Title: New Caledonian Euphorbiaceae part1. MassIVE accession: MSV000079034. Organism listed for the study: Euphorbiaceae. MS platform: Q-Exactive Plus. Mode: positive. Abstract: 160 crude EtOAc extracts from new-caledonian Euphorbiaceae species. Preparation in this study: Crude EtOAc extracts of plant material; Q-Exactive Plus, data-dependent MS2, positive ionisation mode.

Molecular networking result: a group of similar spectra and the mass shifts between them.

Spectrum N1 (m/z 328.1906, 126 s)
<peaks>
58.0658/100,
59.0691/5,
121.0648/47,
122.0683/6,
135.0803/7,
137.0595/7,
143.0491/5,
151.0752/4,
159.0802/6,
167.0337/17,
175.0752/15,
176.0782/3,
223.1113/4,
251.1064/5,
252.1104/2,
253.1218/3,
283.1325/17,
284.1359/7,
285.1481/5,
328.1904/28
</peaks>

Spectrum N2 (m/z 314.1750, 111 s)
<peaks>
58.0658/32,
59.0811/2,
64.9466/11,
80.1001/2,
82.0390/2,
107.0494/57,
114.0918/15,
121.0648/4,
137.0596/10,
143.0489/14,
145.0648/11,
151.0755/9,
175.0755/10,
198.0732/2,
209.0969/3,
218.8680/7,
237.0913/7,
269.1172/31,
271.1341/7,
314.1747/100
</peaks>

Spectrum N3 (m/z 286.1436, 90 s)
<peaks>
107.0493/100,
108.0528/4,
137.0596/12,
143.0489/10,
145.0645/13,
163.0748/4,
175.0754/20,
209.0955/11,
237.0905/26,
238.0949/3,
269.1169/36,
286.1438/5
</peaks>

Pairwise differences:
N1 - N2: 14.0156 (+CH2)
N2 - N3: 28.0314 (+C2H4)

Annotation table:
N2: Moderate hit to Lotusine, c1(CC2c3cc(OC)c(O)cc3CC[N+]2(C)C)ccc(O)cc1; C19H24NO3 as [M]+. The formula is firmer than the structure. Ambiguous: Magnocurarine (COc1cc2c(cc1O)C(Cc1ccc(O)cc1)[N+](C)(C)CC2) fits too. (Organoheterocyclic compounds / Isoquinolines and derivatives)
N1: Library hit: O-methylarmepavine; C20H25NO3; [M+H]+; COc1ccc(CC2c3cc(OC)c(OC)cc3CCN2C)cc1. Compound class: Organoheterocyclic compounds > Isoquinolines and derivatives.
N3: [M+H]+, C17H19NO3, COc1cc2c(cc1O)C(Cc1ccc(O)cc1)NCC2, Coclaurine [level 2]. Belongs to Organoheterocyclic compounds / Isoquinolines and derivatives.
